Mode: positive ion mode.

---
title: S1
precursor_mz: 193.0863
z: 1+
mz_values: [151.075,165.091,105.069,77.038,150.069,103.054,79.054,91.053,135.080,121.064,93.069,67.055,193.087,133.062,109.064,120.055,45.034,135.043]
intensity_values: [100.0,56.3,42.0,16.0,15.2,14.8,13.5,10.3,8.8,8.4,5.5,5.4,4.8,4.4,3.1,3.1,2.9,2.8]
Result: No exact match. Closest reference: 3-(2-hydroxyphenyl)propanoate, O=C(O)CCc1ccccc1O ([M+H-H2O]+ 149.0597), shifted by +44.0262 (+C2H4O). That gives C11H13O3+. The link is tentative. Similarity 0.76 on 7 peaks.
Annotated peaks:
- 193.087 precursor
- 165.091 C10H13O2+ (loss of CO)
- 151.075 C9H11O2+ (loss of C2H2O)
- 135.080 C9H11O+ (loss of C2H2O2)
- 121.064 C8H9O+ (loss of C3H4O2)
- 103.054 C8H7+ (loss of C3H6O3)
- 93.069 C7H9+
- 91.053 C7H7+
- 79.054 C6H7+

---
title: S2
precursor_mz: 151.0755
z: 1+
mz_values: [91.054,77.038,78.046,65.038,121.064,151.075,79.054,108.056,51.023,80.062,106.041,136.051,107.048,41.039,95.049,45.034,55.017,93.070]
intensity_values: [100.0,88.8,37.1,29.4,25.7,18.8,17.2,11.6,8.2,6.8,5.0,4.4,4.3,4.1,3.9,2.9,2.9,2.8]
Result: The ion is C9H11O2+. Possibly formed in the source.
Annotated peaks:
- 151.075 precursor
- 121.064 C8H9O+ (loss of CH2O)
- 108.056 C7H8O+•
- 107.048 C7H7O+ (loss of C2H4O)
- 91.054 C7H7+ (loss of C2H4O2)
- 79.054 C6H7+ (loss of C3H4O2)
- 78.046 C6H6+•
- 77.038 C6H5+ (loss of C3H6O2)
- 65.038 C5H5+ (loss of C4H6O2)
- 51.023 C4H3+
- 41.039 C3H5+

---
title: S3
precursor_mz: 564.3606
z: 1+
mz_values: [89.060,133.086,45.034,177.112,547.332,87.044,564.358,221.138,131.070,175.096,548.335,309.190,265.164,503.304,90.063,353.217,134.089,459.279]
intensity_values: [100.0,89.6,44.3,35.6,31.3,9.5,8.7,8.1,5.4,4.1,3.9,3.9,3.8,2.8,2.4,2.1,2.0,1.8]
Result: C24H50O13, [M+NH4]+: dodecaethylene glycol or an isomer (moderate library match). OCCOCCOCCOCCOCCOCCOCCOCCOCCOCCOCCOCCO. Class: Organic oxygen compounds / Organooxygen compounds. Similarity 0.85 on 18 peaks.
Annotated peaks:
- 564.358 precursor
- 547.332 C24H51O13+ (loss of NH3)
- 503.304 C22H47O12+ (loss of C2H7NO)
- 309.190 C14H29O7+
- 265.164 C12H25O6+
- 221.138 C10H21O5+
- 177.112 C8H17O4+
- 175.096 C8H15O4+
- 133.086 C6H13O3+
- 131.070 C6H11O3+
- 89.060 C4H9O2+
- 87.044 C4H7O2+

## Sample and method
Source: Homo sapiens
Instrument: 6545 Q-TOF LC/MS
Dose: 25 uL injection
Study: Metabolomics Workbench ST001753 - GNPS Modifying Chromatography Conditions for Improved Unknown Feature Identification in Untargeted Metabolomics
